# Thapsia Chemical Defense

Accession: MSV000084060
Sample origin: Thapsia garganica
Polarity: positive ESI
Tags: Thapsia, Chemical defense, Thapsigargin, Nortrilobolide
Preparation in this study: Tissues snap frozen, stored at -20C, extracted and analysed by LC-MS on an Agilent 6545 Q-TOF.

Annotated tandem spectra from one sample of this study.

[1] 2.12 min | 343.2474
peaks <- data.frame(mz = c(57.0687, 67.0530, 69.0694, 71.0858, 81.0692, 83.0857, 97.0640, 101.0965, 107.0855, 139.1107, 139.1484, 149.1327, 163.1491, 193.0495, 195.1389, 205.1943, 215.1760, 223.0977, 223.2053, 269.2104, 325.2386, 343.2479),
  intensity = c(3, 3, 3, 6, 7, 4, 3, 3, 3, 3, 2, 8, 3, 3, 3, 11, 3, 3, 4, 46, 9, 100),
  ann = c("C4H9+", "C5H7+", "C5H9+", "C5H11+", "C6H9+", "C6H11+", "C6H9O+", "C6H13O+", "C8H11+", "C9H15O+", "C10H19+", "C11H17+", NA, NA, NA, "C15H25+", NA, NA, "C15H27O+", "C16H29O3+", "C19H33O4+", "C19H35O5+ (precursor)"))
ID: Likely formula C19H34O5 ([M+H]+, ion C19H35O5+). (p = 0.77).
Chance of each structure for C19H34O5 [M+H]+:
- 2-(hydroxymethyl)-1,4-dioxacycloicosane-5,20-dione, O=C1CCCCCCCCCCCCCCC(=O)OC(CO)CO1, p=0.09
- 3-hydroxy-1,5-dioxacyclohenicosane-6,21-dione, O=C1CCCCCCCCCCCCCCC(=O)OCC(O)CO1, p=0.05
- none of these, p=0.86

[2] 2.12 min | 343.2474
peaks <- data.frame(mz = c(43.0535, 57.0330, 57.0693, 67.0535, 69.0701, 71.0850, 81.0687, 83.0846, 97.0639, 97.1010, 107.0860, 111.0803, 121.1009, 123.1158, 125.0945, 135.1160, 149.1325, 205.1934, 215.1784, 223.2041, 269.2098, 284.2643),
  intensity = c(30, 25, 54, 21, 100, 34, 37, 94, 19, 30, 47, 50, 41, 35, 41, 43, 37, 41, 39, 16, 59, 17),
  ann = c(NA, "C3H5O+", "C4H9+", "C5H7+", "C5H9+", "C5H11+", "C6H9+", "C6H11+", "C6H9O+", "C7H13+", "C8H11+", "C7H11O+", "C9H13+", "C9H15+", NA, "C10H15+", "C11H17+", NA, NA, NA, "C16H29O3+", NA))
ID: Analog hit: MG 16:1 | [M+H-H2O]+ | delta +31.9898 | +O2. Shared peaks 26, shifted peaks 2. Ion formula C19H35O5+. The link is tentative.

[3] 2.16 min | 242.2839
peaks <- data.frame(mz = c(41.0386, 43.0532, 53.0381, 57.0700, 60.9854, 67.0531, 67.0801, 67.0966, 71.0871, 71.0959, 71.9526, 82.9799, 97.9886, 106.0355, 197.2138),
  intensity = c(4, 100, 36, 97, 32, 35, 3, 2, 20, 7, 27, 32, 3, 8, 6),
  ann = c(NA, "C3H7+", NA, "C4H9+", NA, NA, NA, NA, NA, NA, NA, NA, NA, NA, NA))
ID: Ion formula C16H36N+; adduct and structure open. Likely class: Organonitrogen compounds. (p = 1.00)

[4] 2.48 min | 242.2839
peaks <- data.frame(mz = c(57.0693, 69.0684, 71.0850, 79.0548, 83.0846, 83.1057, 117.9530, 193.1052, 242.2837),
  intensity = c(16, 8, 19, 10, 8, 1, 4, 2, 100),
  ann = c("C4H9+", NA, "C5H11+", NA, "C6H11+", NA, NA, NA, "C16H36N+ (precursor)"))
ID: Ion formula C16H36N+; adduct and structure open. Likely class: Organonitrogen compounds. (p = 1.00)

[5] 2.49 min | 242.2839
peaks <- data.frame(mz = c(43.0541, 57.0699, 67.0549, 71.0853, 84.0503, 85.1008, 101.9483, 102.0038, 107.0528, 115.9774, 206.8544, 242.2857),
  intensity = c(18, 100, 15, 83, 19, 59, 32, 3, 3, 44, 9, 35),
  ann = c("C3H7+", "C4H9+", NA, "C5H11+", NA, "C6H13+", NA, NA, NA, NA, NA, "C16H36N+ (precursor)"))
ID: Ion formula C16H36N+; adduct and structure open. Likely class: Organonitrogen compounds. (p = 1.00)

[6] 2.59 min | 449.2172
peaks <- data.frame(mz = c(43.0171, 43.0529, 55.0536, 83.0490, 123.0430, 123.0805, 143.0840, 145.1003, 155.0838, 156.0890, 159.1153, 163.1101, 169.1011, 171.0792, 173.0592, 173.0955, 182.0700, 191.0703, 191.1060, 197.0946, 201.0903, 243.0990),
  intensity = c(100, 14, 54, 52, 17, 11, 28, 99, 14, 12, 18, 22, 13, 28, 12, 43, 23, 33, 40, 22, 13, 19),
  ann = c("C2H3O+", "C3H7+", "C4H7+", "C5H7O+", "C7H7O2+", "C8H11O+", "C11H11+", "C11H13+", NA, NA, "C12H15+", "C11H15O+", "C13H13+", "C12H11O+", "C11H9O2+", "C12H13O+", NA, "C11H11O3+", "C12H15O2+", "C14H13O+", "C13H13O2+", NA))
ID: Likely formula C24H32O8 ([M+H]+, ion C24H33O8+). (p = 0.94)

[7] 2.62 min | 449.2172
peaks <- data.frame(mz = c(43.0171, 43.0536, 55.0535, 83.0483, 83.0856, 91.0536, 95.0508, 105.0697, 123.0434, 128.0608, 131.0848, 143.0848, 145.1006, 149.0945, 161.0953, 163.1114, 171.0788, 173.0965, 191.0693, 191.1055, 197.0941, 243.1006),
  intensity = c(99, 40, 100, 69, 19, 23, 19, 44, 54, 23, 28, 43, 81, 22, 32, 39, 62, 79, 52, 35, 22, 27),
  ann = c("C2H3O+", "C3H7+", "C4H7+", "C5H7O+", "C6H11+", "C7H7+", NA, "C8H9+", "C7H7O2+", "C10H8+•", "C10H11+", "C11H11+", "C11H13+", "C10H13O+", "C11H13O+", "C11H15O+", "C12H11O+", "C12H13O+", "C11H11O3+", "C12H15O2+", "C14H13O+", "C15H15O3+"))
ID: Likely formula C24H32O8 ([M+H]+, ion C24H33O8+). (p = 0.94)

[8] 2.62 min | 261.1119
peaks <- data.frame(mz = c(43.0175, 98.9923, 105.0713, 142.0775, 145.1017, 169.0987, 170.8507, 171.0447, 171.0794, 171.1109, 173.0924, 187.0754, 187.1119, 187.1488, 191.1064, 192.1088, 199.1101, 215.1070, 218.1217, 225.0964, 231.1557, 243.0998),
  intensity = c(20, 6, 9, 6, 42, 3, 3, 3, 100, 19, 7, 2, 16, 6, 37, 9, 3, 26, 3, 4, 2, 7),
  ann = c("C2H3O+", NA, NA, NA, "C11H13+", NA, NA, NA, "C12H11O+", NA, NA, NA, "C13H15O+", NA, "C12H15O2+", NA, NA, "C14H15O2+", NA, NA, NA, "C15H15O3+"))
ID: Ion formula C15H17O4+; adduct and structure open. May be an in-source fragment. (p = 0.99)

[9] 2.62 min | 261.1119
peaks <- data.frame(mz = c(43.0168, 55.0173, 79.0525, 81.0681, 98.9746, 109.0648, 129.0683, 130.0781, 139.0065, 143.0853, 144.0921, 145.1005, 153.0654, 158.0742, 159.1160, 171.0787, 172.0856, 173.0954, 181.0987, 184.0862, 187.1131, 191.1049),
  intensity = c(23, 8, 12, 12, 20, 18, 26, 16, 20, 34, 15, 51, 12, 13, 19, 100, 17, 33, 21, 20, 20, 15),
  ann = c("C2H3O+", "C3H3O+", NA, NA, NA, "C7H9O+", "C10H9+", "C10H10+•", NA, "C11H11+", "C11H12+•", "C11H13+", NA, NA, "C12H15+", "C12H11O+", NA, "C12H13O+", NA, NA, NA, "C12H15O2+"))
ID: Ion formula C15H17O4+; adduct and structure open. May be an in-source fragment. (p = 0.99)

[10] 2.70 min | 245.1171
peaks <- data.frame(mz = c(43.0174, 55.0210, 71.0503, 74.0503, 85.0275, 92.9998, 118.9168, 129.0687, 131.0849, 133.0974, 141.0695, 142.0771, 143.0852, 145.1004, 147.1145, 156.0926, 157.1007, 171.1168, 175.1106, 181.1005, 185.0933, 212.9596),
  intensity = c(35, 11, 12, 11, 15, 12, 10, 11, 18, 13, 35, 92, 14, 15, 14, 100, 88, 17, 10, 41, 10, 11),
  ann = c("C2H3O+", NA, NA, NA, "C4H5O2+", NA, NA, "C10H9+", "C10H11+", NA, "C11H9+", "C11H10+•", "C11H11+", "C11H13+", NA, "C12H12+•", "C12H13+", "C13H15+", "C12H15O+", "C14H13+", NA, NA))
ID: Ion formula C15H17O3+; adduct and structure open. (p = 1.00)

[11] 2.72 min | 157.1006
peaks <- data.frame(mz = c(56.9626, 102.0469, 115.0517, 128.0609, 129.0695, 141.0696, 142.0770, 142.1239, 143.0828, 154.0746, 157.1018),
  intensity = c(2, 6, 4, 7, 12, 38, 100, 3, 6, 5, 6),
  ann = c(NA, NA, NA, NA, "C10H9+", "C11H9+", "C11H10+•", NA, NA, NA, "C12H13+ (precursor)"))
ID: Ion formula C12H13+; adduct and structure open. (p = 1.00)

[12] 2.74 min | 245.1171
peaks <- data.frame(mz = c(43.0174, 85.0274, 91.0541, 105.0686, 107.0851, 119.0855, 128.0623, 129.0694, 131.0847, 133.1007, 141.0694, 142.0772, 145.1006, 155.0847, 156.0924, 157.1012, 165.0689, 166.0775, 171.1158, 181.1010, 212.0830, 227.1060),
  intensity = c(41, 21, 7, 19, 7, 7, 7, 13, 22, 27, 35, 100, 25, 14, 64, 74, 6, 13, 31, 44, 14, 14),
  ann = c("C2H3O+", "C4H5O2+", "C7H7+", "C8H9+", "C8H11+", "C9H11+", NA, "C10H9+", "C10H11+", "C10H13+", "C11H9+", "C11H10+•", "C11H13+", "C12H11+", "C12H12+•", "C12H13+", "C13H9+", "C13H10+•", "C13H15+", "C14H13+", "C14H12O2+•", "C15H15O2+"))
ID: Ion formula C15H17O3+; adduct and structure open. (p = 1.00)

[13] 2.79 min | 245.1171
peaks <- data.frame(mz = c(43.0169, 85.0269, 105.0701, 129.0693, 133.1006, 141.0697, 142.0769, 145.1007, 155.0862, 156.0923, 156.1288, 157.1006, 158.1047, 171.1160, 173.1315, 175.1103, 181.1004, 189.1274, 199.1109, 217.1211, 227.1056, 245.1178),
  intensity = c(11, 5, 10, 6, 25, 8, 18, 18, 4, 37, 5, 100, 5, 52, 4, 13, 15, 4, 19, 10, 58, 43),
  ann = c("C2H3O+", NA, "C8H9+", "C10H9+", "C10H13+", "C11H9+", "C11H10+•", "C11H13+", "C12H11+", "C12H12+•", NA, "C12H13+", NA, "C13H15+", "C13H17+", "C12H15O+", "C14H13+", NA, "C14H15O+", "C14H17O2+", "C15H15O2+", "C15H17O3+ (precursor)"))
ID: Ion formula C15H17O3+; adduct and structure open. (p = 1.00)

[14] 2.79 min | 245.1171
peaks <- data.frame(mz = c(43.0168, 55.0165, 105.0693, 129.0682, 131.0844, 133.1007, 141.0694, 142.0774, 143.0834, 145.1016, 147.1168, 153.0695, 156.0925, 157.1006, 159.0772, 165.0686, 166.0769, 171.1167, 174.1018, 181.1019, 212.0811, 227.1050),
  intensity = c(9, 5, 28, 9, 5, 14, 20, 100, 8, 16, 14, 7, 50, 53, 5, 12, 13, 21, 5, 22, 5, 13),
  ann = c("C2H3O+", "C3H3O+", "C8H9+", NA, "C10H11+", "C10H13+", "C11H9+", "C11H10+•", NA, "C11H13+", "C11H15+", "C12H9+", "C12H12+•", "C12H13+", NA, "C13H9+", "C13H10+•", "C13H15+", NA, "C14H13+", NA, "C15H15O2+"))
ID: Ion formula C15H17O3+; adduct and structure open. (p = 1.00)

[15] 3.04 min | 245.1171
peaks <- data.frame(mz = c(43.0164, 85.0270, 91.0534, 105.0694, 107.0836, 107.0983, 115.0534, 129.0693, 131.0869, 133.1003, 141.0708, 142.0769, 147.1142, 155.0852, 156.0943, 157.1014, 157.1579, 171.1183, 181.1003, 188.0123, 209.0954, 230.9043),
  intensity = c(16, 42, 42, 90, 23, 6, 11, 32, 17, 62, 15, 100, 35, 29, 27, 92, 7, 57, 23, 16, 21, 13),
  ann = c(NA, "C4H5O2+", "C7H7+", "C8H9+", NA, NA, "C9H7+", "C10H9+", NA, "C10H13+", NA, "C11H10+•", NA, "C12H11+", NA, "C12H13+", NA, NA, "C14H13+", NA, "C15H13O+", NA))
ID: Ion formula C15H17O3+; adduct and structure open. (p = 1.00)

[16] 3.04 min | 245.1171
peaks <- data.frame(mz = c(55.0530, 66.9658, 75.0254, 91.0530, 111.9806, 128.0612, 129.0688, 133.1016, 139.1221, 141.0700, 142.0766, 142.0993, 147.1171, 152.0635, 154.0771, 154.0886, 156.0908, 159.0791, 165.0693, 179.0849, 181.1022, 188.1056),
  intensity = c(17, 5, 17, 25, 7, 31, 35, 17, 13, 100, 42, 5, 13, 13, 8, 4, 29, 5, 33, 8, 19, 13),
  ann = c("C4H7+", NA, NA, "C7H7+", NA, "C10H8+•", "C10H9+", "C10H13+", NA, "C11H9+", "C11H10+•", NA, "C11H15+", NA, NA, NA, NA, "C11H11O+", "C13H9+", "C14H11+", NA, NA))
ID: Ion formula C15H17O3+; adduct and structure open. (p = 0.99)

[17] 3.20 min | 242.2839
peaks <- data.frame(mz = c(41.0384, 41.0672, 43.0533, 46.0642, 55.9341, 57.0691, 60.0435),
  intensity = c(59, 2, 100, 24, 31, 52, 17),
  ann = c("C3H5+", NA, "C3H7+", "C2H8N+", NA, "C4H9+", NA))
ID: Ion formula C16H36N+; adduct and structure open. Likely class: Organonitrogen compounds. (p = 1.00)

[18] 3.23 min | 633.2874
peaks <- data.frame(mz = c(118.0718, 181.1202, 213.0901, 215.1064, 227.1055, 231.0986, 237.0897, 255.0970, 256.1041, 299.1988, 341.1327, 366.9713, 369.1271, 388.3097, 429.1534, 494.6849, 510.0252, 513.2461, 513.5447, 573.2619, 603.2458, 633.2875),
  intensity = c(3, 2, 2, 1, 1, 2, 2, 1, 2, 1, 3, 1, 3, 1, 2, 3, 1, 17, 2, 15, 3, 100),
  ann = c(NA, "C9H18NaO2+", "C14H13O2+", "C14H15O2+", "C15H15O2+", "C12H16NaO3+", NA, "C14H16NaO3+", NA, NA, NA, NA, "C19H22NaO6+", NA, "C21H26NaO8+", NA, NA, NA, NA, "C29H42NaO10+", NA, "C31H46NaO12+ (precursor)"))
ID: Likely formula C31H46O12 ([M+Na]+, ion C31H46NaO12+). Likely class: Carboxylic acids and derivatives. (p = 0.93)

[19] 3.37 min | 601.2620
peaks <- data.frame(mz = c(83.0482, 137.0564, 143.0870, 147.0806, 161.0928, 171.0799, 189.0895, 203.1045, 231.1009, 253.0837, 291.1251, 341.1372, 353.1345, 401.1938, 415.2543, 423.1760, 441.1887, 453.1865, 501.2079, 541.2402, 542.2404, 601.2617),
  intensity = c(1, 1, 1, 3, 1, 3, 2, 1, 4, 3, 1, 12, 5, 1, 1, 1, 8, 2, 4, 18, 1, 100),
  ann = c("C5H7O+", "C6H10NaO2+", NA, "C10H11O+", "C9H14NaO+", "C12H11O+", NA, "C11H16NaO2+", "C14H15O3+", NA, NA, NA, "C19H22NaO5+", NA, NA, "C23H28NaO6+", NA, "C24H30NaO7+", NA, "C28H38NaO9+", NA, "C30H42NaO11+ (precursor)"))
ID: Likely formula C30H42O11 ([M+Na]+, ion C30H42NaO11+). (p = 0.97)

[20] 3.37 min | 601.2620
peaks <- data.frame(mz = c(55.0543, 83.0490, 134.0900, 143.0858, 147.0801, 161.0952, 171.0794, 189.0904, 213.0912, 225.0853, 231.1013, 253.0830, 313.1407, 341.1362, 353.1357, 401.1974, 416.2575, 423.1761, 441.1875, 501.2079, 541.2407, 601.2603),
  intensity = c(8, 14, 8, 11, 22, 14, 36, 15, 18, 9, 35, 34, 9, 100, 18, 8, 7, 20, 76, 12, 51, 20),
  ann = c("C4H7+", "C5H7O+", NA, "C11H11+", "C10H11O+", "C11H13O+", "C12H11O+", "C12H13O2+", "C14H13O2+", NA, "C14H15O3+", "C14H14NaO3+", NA, NA, NA, "C23H29O6+", NA, "C23H28NaO6+", NA, NA, NA, "C30H42NaO11+ (precursor)"))
ID: Likely formula C30H42O11 ([M+Na]+, ion C30H42NaO11+). (p = 0.97)

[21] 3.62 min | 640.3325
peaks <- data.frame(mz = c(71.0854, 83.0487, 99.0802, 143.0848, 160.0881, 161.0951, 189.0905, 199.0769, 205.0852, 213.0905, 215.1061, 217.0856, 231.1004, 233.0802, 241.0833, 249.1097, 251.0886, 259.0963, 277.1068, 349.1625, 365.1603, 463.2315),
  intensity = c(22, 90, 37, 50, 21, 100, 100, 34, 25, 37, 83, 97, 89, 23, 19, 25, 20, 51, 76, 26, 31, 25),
  ann = c("C5H11+", "C5H7O+", "C6H11O+", "C11H11+", "C11H12O+•", "C11H13O+", "C12H13O2+", NA, "C12H13O3+", "C14H13O2+", "C14H15O2+", "C13H13O3+", "C14H15O3+", "C13H13O4+", NA, "C14H17O4+", NA, "C15H15O4+", "C15H17O5+", "C19H25O6+", "C19H25O7+", "C25H35O8+"))
ID: Likely formula C32H46O12 ([M+NH4]+, ion C32H50NO12+). Likely class: Carboxylic acids and derivatives. (p = 0.96).
Chance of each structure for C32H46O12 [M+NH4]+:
- thapsigargicin, CC=C(C)C(=O)OC1C(C)=C2C(C1OC(=O)CCCCC)C(C)(OC(C)=O)CC(OC(=O)CCC)C1(O)C2OC(=O)C1(C)O, p=0.43
- CC=C(C)C(=O)OC1C(C)=C2C(C1OC(=O)CCCC)C(C)(OC(C)=O)CC(OC(=O)C(C)CC)C1(O)C2OC(=O)C1(C)O, p=0.07
- none of these, p=0.50

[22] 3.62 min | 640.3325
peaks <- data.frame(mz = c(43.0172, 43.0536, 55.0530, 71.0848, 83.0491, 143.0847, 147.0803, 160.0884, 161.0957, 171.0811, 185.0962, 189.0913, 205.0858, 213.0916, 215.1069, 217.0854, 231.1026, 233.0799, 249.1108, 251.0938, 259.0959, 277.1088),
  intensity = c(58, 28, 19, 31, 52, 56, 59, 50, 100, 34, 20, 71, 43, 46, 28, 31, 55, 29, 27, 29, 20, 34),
  ann = c("C2H3O+", "C3H7+", "C4H7+", "C5H11+", "C5H7O+", "C11H11+", "C10H11O+", "C11H12O+•", "C11H13O+", "C12H11O+", "C13H13O+", "C12H13O2+", "C12H13O3+", "C14H13O2+", "C14H15O2+", "C13H13O3+", "C14H15O3+", "C13H13O4+", "C14H17O4+", "C16H13NO2+•", "C15H15O4+", "C18H15NO2+•"))
ID: Ion formula C32H50NO12+; adduct and structure open. (p = 0.90)

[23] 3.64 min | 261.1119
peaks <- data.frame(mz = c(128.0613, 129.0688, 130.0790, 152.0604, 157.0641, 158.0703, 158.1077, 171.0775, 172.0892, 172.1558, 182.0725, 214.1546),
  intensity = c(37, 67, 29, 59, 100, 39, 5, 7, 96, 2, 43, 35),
  ann = c("C10H8+•", "C10H9+", NA, "C12H8+•", "C11H9O+", NA, NA, NA, NA, NA, "C13H10O+•", NA))
ID: Likely formula C15H16O4 ([M+H]+, ion C15H17O4+). (p = 0.95)

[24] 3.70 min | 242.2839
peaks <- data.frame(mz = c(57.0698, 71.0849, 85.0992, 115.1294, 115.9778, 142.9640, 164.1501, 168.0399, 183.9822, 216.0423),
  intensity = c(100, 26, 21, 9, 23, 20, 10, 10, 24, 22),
  ann = c("C4H9+", "C5H11+", NA, NA, NA, NA, NA, NA, NA, NA))
ID: Ion formula C16H36N+; adduct and structure open. Likely class: Organonitrogen compounds. (p = 1.00)

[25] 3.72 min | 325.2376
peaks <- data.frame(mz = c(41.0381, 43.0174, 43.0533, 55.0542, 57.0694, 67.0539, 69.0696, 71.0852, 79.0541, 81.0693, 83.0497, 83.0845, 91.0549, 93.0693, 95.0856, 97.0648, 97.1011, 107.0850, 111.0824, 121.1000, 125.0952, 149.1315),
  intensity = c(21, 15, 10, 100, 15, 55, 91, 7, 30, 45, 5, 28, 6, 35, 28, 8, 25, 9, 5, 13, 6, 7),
  ann = c("C3H5+", "C2H3O+", "C3H7+", "C4H7+", "C4H9+", "C5H7+", "C5H9+", "C5H11+", "C6H7+", "C6H9+", "C5H7O+", "C6H11+", "C7H7+", "C7H9+", "C7H11+", "C6H9O+", "C7H13+", "C8H11+", NA, "C9H13+", "C8H13O+", "C11H17+"))
ID: Ion formula C19H33O4+; adduct and structure open. (p = 0.99)
